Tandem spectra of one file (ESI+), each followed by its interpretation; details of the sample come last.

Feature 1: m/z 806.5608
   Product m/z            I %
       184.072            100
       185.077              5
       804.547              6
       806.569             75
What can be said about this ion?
Ion C46H81NO8P+, likely [M+H]+ of C46H80NO8P; structure open. Confidence 0.90. Eluted at 5.1 min.

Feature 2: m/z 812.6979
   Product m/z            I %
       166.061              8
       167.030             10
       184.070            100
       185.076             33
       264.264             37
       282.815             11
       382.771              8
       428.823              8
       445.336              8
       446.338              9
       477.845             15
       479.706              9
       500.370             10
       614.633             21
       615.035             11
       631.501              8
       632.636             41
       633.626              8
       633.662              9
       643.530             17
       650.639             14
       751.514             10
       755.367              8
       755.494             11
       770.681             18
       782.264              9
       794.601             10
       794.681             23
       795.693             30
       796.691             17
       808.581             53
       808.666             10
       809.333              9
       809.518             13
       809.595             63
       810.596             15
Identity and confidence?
Fragments are those of a hexosylceramide. Mass fits HexCer 18:1;O2/24:0, C48H93NO8, as [M+H]+. Eluted at 6.5 min.
Assigned peaks: 446.338 C31H44NO+; 632.636 C42H82NO2+; 633.626 C46H81+; 650.639 C42H84NO3+; 770.681 C46H92NO7+ loss of C2H2O; 794.681 C48H92NO7+ loss of H2O

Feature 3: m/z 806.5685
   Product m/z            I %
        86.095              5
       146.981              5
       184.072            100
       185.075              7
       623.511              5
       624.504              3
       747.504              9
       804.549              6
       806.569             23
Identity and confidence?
Ion C46H81NO8P+, likely [M+H]+ of C46H80NO8P; structure open. Confidence 0.90. Eluted at 6.2 min.
Assigned peaks: 86.095 C5H12N+; 806.569 C46H81NO8P+ precursor

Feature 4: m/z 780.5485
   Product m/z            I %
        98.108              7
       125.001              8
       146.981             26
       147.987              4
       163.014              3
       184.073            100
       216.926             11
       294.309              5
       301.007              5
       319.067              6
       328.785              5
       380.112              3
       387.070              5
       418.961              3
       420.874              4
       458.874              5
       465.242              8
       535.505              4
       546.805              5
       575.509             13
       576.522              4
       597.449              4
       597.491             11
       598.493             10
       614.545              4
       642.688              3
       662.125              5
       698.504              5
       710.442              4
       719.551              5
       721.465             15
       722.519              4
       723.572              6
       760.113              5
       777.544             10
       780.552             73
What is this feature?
Composition C42H80NNaO8P+; not identified further. Another ion of the same compound would help confirm this. Confidence 0.95. Eluted at 7.3 min.
Assigned peaks: 146.981 C2H5NaO4P+; 780.552 C42H80NNaO8P+ precursor

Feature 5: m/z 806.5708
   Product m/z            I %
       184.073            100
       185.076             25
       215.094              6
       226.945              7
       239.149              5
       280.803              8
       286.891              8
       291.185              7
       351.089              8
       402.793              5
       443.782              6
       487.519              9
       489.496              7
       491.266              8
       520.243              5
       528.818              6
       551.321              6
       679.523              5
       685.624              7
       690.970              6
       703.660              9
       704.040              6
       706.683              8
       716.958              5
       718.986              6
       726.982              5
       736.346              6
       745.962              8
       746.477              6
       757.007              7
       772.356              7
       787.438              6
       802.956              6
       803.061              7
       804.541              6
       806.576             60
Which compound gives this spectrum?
PC 38:6, C46H80NO8P, [M+H]+; phosphatidylcholine by its class-specific fragments. Eluted at 4.5 min.
Assigned peaks: 487.519 C35H67+; 489.496 C34H65O+

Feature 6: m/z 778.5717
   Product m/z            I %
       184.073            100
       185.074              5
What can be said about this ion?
Composition C45H81NO7P+; not identified further. Confidence 0.91. Eluted at 5.8 min.

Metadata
Instrument: maXis
Sample metadata: run type: blank
Project: DrugMetabolism
Keywords: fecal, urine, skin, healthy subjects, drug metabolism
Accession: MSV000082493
